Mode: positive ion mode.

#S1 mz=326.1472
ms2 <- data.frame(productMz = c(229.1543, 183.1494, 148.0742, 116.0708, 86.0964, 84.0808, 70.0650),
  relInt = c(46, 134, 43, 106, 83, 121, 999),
  assignment = c("C11H21N2O3+ (C2H4KNO lost)", "C10H19N2O+", NA, "C5H10NO2+", "C5H12N+", "C5H10N+", "C4H8N+"))
Assignment: C13H25KN3O4+; most likely C13H25N3O4 as [M+K]+. No structure assigned. Another ion of the same compound would help confirm this. Confidence 0.92. RT = 291 s Collision energy 50.

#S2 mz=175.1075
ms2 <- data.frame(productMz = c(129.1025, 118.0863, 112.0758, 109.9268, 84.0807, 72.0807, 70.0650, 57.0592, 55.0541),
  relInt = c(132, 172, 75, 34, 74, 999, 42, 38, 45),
  assignment = c("C6H13N2O+ (CH2O2 lost)", "C5H12NO2+ (C2H3NO lost)", NA, NA, NA, "C4H10N+ valine immonium", NA, NA, "C4H7+"))
Assignment: C7H14N2O3, seen as [M+H]+. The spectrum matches Gly-Val, CC(C)C(NC(=O)CN)C(=O)O (MSI level 2). RT = 480 s Collision energy 50.

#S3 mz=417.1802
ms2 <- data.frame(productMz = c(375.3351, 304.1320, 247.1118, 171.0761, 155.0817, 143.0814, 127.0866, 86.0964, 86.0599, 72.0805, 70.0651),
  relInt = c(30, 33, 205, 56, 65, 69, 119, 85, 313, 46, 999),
  assignment = c(NA, NA, "C10H19N2O3S+", "C7H11N2O3+", "C7H11N2O2+", "C6H11N2O2+", "C6H11N2O+", "C5H12N+", "C4H8NO+", "C4H10N+", "C4H8N+"))
Assignment: C17H29N4O6S+; most likely C17H28N4O6S as [M+H]+. No structure assigned. Confidence 0.95. RT = 429 s Collision energy 50.
Ranked candidates for C17H28N4O6S [M+H]+: CSCCC(NC(=O)C1CCCN1C(=O)CNC(=O)C1CC(O)CN1)C(=O)O (in silico), p=0.11 | CSCCC(NC(=O)C1CCCN1C(=O)C1CC(O)CN1C(=O)CN)C(=O)O (in silico), p=0.04 | something else, p=0.85

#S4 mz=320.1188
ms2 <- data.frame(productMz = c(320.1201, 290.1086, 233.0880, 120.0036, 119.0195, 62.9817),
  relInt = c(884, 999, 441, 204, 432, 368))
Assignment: No annotation. RT = 508 s Collision energy 50.

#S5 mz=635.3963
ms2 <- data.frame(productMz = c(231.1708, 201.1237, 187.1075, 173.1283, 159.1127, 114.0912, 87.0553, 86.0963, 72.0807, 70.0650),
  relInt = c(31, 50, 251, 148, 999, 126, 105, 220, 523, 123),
  assignment = c(NA, "C9H17N2O3+", "C8H15N2O3+", "C8H17N2O2+", "C7H15N2O2+", "C6H12NO+", "C3H7N2O+", "C5H12N+", "C4H10N+", "C4H8N+"))
Assignment: C28H55N6O10+; most likely C14H27N3O5 as [2M+H]+. No structure assigned. Another ion of the same compound would help confirm this. Confidence 0.90. RT = 329 s Collision energy 50.

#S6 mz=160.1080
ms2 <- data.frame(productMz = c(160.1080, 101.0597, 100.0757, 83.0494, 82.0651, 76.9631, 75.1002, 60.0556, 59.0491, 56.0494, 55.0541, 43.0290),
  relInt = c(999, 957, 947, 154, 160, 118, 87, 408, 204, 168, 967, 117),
  assignment = c("precursor", "C5H9O2+ (CH5N3 lost)", "C5H10NO+ (CH4N2O lost)", "C5H7O+ (CH7N3O lost)", "C5H8N+ (CH6N2O2 lost)", NA, NA, NA, "C3H7O+", "C3H6N+", "C4H7+", NA))
Assignment: C6H14N3O2+; most likely C6H13N3O2 as [M+H]+. No structure assigned. Confidence 0.99. RT = 305 s Collision energy 50.
Ranked candidates for C6H13N3O2 [M+H]+: delta-guanidinovaleric acid, N=C(N)NCCCCC(=O)O, p=0.31 | something else, p=0.69

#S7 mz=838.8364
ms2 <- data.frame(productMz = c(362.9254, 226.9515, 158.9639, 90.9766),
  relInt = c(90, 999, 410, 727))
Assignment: Not annotated. RT = 497 s Collision energy 50.

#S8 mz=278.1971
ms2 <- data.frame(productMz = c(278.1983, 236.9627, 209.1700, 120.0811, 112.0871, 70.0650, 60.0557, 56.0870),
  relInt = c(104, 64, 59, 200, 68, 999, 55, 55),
  assignment = c("precursor", NA, NA, "C8H10N+", "C5H10N3+", "C4H8N+", NA, NA))
Assignment: Ion formula C14H24N5O+; adduct and structure open. Confidence 0.90. RT = 459 s Collision energy 50.

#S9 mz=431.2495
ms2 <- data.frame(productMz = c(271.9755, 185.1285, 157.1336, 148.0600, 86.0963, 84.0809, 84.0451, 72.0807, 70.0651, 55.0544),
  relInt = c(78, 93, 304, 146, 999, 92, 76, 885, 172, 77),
  assignment = c(NA, "C9H17N2O2+", "C8H17N2O+", "C5H10NO4+", "C5H12N+", "C5H10N+", "C4H6NO+", "C4H10N+", "C4H8N+", "C4H7+"))
Assignment: C19H35N4O7+; most likely C19H34N4O7 as [M+H]+. No structure assigned. Likely class: Polypeptides. Confidence 0.98. RT = 408 s Collision energy 50.

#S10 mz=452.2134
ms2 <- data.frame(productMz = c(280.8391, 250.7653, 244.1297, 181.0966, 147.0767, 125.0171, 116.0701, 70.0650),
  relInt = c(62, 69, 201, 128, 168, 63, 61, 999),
  assignment = c(NA, NA, "C10H18N3O4+", "C9H13N2O2+", "C5H11N2O3+", NA, "C5H10NO2+", "C4H8N+"))
Assignment: C20H30N5O7+; most likely C20H29N5O7 as [M+H]+. No structure assigned. Confidence 0.97. RT = 492 s Collision energy 50.
Ranked candidates for C20H29N5O7 [M+H]+: NC(=O)CCC(NC(=O)C1CCCN1C(=O)C1CCCN1C(=O)C1CCC(=O)N1)C(=O)O (in silico), p=0.19 | something else, p=0.81

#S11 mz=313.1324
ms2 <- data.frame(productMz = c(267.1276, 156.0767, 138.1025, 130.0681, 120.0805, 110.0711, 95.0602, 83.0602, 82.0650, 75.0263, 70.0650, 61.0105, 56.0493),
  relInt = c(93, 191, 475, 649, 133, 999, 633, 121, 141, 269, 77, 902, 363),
  assignment = c("C12H19N4OS+ (CH2O2 lost)", "C6H10N3O2+", "C7H12N3+", "C6H12NS+", "C8H10N+", "C5H8N3+", "C5H7N2+", "C4H7N2+", "C5H8N+", "C3H7S+", "C4H8N+", "C2H5S+", "C3H6N+"))
Assignment: Tentative composition C13H21N4O3S+. Confidence 0.53. RT = 401 s Collision energy 50.

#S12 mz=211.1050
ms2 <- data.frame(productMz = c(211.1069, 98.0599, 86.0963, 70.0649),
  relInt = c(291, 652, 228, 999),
  assignment = c("precursor", "C5H8NO+", "C5H12N+", "C4H8N+"))
Assignment: Ion formula C8H16N2NaO3+; adduct and structure open. Another ion of the same compound would help confirm this. Confidence 0.97. RT = 411 s Collision energy 50.

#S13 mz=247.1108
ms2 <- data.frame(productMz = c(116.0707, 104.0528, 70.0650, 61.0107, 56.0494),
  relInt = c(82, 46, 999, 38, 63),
  assignment = c("C5H10NO2+", "C4H10NS+", "C4H8N+", NA, "C3H6N+"))
Assignment: Ion formula C10H19N2O3S+; adduct and structure open. Likely class: Carboxylic acids and derivatives. Confidence 1.00. RT = 323 s Collision energy 50.

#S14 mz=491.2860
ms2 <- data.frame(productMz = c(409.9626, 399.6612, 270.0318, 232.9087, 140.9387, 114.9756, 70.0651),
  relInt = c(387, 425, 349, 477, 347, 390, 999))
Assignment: No annotation. RT = 295 s Collision energy 50.

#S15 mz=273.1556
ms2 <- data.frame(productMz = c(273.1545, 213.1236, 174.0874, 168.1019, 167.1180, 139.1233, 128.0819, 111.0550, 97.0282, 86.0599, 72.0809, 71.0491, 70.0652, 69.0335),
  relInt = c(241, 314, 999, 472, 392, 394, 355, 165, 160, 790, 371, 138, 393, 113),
  assignment = c("precursor", "C10H17N2O3+ (CH4N2O lost)", "C6H12N3O3+ (C5H9NO lost)", "C9H14NO2+", "C9H15N2O+", "C8H15N2+", "C5H10N3O+", "C5H7N2O+", "C5H5O2+", "C4H8NO+", "C4H10N+", "C4H7O+", "C4H8N+", "C4H5O+"))
Assignment: C11H21N4O4+; most likely C11H20N4O4 as [M+H]+. No structure assigned. Confidence 0.98. RT = 358 s Collision energy 50.

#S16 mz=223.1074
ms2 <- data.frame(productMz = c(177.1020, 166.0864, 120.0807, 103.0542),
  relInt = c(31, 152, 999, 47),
  assignment = c(NA, "C9H12NO2+ (C2H3NO lost)", "C8H10N+", "C8H7+"))
Assignment: Ion formula C11H15N2O3+; adduct and structure open. Confidence 1.00. RT = 421 s Collision energy 50.

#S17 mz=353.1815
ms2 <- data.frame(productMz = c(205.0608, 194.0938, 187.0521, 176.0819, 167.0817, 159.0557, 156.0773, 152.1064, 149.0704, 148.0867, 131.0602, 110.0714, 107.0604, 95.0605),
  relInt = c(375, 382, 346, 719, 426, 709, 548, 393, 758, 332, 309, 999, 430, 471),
  assignment = c("C10H9N2O3+", "C11H14O3+•", NA, "C9H10N3O+", "C8H11N2O2+", "C9H7N2O+", "C6H10N3O2+", "C9H14NO+", "C8H9N2O+", "C8H10N3+", "C8H7N2+", "C5H8N3+", "C6H7N2+", "C5H7N2+"))
Assignment: C16H25N4O5+; most likely C16H24N4O5 as [M+H]+. No structure assigned. Confidence 0.93. RT = 445 s Collision energy 50.

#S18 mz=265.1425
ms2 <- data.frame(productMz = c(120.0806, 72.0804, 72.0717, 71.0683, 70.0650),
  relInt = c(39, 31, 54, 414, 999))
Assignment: Not annotated. RT = 290 s Collision energy 50.

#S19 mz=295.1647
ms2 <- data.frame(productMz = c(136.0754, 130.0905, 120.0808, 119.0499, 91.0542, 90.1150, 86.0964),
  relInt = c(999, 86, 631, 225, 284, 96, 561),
  assignment = c("C8H10NO+", NA, "C8H10N+", "C8H7O+", "C7H7+", NA, "C5H12N+"))
Assignment: Level 3: C15H22N2O4 | [M+H]+ | H-Tyr-Leu-OH or isomer | CC(C)CC(NC(=O)C(N)Cc1ccc(O)cc1)C(=O)O. RT = 488 s Collision energy 50.

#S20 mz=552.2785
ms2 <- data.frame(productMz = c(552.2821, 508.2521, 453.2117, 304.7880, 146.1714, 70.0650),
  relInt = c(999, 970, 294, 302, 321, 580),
  assignment = c("precursor", "C22H39KN5O6+ (C2H4O lost)", NA, NA, NA, "C4H8N+"))
Assignment: C24H43KN5O7+; most likely C24H43N5O7 as [M+K]+. No structure assigned. Another ion of the same compound would help confirm this. Confidence 0.92. RT = 270 s Collision energy 50.

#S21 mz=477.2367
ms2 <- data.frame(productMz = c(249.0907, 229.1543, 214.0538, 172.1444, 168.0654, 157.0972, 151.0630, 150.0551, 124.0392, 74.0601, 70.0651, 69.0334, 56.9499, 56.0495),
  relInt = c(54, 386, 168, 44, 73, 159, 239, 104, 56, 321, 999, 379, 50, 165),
  assignment = c(NA, "C11H21N2O3+", "C9H12NO3S+", "C8H18N3O+", "C8H10NO3+", "C7H13N2O2+", "C8H9NO2+•", "C8H8NO2+", "C6H6NO2+", "C3H8NO+", "C4H8N+", "C4H5O+", NA, "C3H6N+"))
Assignment: Ion formula C20H37N4O7S+; adduct and structure open. Confidence 0.97. RT = 427 s Collision energy 50.

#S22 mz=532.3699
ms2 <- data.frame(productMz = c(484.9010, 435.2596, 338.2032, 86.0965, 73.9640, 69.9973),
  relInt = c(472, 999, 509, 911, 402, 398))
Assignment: No annotation. RT = 227 s Collision energy 50.

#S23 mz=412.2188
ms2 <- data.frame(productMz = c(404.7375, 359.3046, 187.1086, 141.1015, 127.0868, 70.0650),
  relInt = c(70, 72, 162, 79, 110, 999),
  assignment = c(NA, NA, NA, "C7H13N2O+", "C6H11N2O+", "C4H8N+"))
Assignment: C18H30N5O6+; most likely C18H29N5O6 as [M+H]+. No structure assigned. Confidence 0.99. RT = 519 s Collision energy 50.
Ranked candidates for C18H29N5O6 [M+H]+: CC(NC(=O)C1CCCN1C(=O)CNC(=O)C(C)NC(=O)C1CCCN1)C(=O)O (in silico), p=0.13 | CC(N)C(=O)N1CCCC1C(=O)NCC(=O)N1CCCC1C(=O)NC(C)C(=O)O (in silico), p=0.03 | something else, p=0.84

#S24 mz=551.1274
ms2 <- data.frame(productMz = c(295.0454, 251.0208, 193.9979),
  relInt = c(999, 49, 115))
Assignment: Not annotated. RT = 451 s Collision energy 50.

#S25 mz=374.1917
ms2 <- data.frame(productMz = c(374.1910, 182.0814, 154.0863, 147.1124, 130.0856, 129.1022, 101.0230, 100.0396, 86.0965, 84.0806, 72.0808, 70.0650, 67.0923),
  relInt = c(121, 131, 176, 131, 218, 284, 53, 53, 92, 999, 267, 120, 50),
  assignment = c("precursor", "C9H12NO3+", "C8H12NO2+", "C6H15N2O2+", "C6H12NO2+", "C6H13N2O+", "C4H5O3+", "C4H6NO2+", "C5H12N+", "C5H10N+", "C4H10N+", "C4H8N+", NA))
Assignment: C16H28N3O7+; most likely C16H27N3O7 as [M+H]+. No structure assigned. Confidence 0.99. RT = 426 s Collision energy 50.
Ranked candidates for C16H27N3O7 [M+H]+: CC(C)C(NC(=O)C(=O)CCC(=O)O)C(=O)NC(CCCCN)C(=O)O (in silico), p=0.16 | something else, p=0.84

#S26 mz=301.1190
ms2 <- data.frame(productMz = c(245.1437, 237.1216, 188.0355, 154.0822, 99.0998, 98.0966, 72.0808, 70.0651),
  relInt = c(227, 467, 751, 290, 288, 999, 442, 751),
  assignment = c(NA, "C10H18N2NaO3+ (CH4OS lost)", "C5H11NNaO3S+", NA, NA, "C6H12N+", "C4H10N+", "C4H8N+"))
Assignment: C11H22N2NaO4S+; most likely C11H22N2O4S as [M+Na]+. No structure assigned. Another ion of the same compound would help confirm this. Confidence 0.92. RT = 425 s Collision energy 50.

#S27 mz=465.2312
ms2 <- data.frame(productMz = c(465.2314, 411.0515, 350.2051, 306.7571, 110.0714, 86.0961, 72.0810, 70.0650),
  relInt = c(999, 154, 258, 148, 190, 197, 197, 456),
  assignment = c("precursor", NA, "C16H29N3NaO4+", NA, "C5H8N3+", "C5H12N+", "C4H10N+", "C4H8N+"))
Assignment: C20H34N4NaO7+; most likely C20H34N4O7 as [M+Na]+. No structure assigned. Another ion of the same compound would help confirm this. Confidence 0.92. RT = 375 s Collision energy 50.

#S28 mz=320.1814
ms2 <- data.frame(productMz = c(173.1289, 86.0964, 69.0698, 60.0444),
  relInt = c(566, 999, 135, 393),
  assignment = c("C8H17N2O2+", "C5H12N+", "C5H9+", "C2H6NO+"))
Assignment: C13H26N3O6+; most likely C13H25N3O6 as [M+H]+. No structure assigned. Confidence 0.99. RT = 476 s Collision energy 50.
Ranked candidates for C13H25N3O6 [M+H]+: Ser-Leu-Thr, CC(C)CC(NC(=O)C(N)CO)C(=O)NC(C(=O)O)C(C)O, p=0.12 | Ser-Ile-Thr, CCC(C)C(NC(=O)C(N)CO)C(=O)NC(C(=O)O)C(C)O, p=0.06 | something else, p=0.82

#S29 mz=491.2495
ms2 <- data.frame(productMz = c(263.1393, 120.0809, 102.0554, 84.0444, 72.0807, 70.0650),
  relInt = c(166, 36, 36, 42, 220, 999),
  assignment = c("C14H19N2O3+", NA, NA, "C4H6NO+", "C4H10N+", "C4H8N+"))
Assignment: Ion formula C24H35N4O7+; adduct and structure open. Confidence 1.00. RT = 386 s Collision energy 50.

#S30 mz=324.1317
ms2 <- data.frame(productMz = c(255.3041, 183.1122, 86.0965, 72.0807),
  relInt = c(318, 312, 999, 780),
  assignment = c(NA, "C9H15N2O2+", "C5H12N+", "C4H10N+"))
Assignment: Ion formula C13H23KN3O4+; adduct and structure open. Another ion of the same compound would help confirm this. Confidence 0.97. RT = 376 s Collision energy 50.

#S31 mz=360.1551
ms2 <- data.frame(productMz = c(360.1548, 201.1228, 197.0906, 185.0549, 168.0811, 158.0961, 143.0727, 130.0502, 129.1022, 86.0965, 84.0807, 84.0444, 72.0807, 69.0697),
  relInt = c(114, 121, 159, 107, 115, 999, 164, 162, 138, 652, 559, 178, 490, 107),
  assignment = c("precursor", "C9H17N2O3+", NA, "C7H9N2O4+", "C12H10N+", "C11H12N+", "C10H9N+•", "C5H8NO3+", "C6H13N2O+", "C5H12N+", "C5H10N+", "C4H6NO+", "C4H10N+", "C5H9+"))
Assignment: C18H22N3O5+; most likely C18H21N3O5 as [M+H]+. No structure assigned. Confidence 0.94. RT = 440 s Collision energy 50.
Ranked candidates for C18H21N3O5 [M+H]+: CC1NC(C(=O)NC(CCC(=O)O)C(=O)O)Cc2c1[nH]c1ccccc21 (in silico), p=0.15 | something else, p=0.85

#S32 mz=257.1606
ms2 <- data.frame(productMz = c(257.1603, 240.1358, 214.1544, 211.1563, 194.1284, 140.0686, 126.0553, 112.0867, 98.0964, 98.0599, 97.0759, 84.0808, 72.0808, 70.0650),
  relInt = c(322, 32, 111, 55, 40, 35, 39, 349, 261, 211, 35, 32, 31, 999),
  assignment = c("precursor", NA, "C10H20N3O2+ (HNCO lost)", NA, NA, NA, NA, "C5H10N3+", "C6H12N+", "C5H8NO+", NA, NA, NA, "C4H8N+"))
Assignment: C11H21N4O3+; most likely C11H20N4O3 as [M+H]+. No structure assigned. Confidence 0.82. RT = 327 s Collision energy 50.

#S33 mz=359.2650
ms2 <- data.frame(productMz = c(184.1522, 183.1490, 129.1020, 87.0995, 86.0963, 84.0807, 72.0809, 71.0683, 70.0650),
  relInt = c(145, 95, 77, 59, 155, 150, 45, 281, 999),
  assignment = c(NA, "C10H19N2O+", "C6H13N2O+", NA, "C5H12N+", "C5H10N+", "C4H10N+", NA, "C4H8N+"))
Assignment: C17H35N4O4+; most likely C17H34N4O4 as [M+H]+. No structure assigned. Confidence 0.98. RT = 481 s Collision energy 50.

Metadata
Organism: Escherichia coli
Acquired on: Thermo Orbitrap Exploris 240
Treatment: untreated growth control
Strain: clinical isolate
Time: 4 h
Material: culture supernatant
Study: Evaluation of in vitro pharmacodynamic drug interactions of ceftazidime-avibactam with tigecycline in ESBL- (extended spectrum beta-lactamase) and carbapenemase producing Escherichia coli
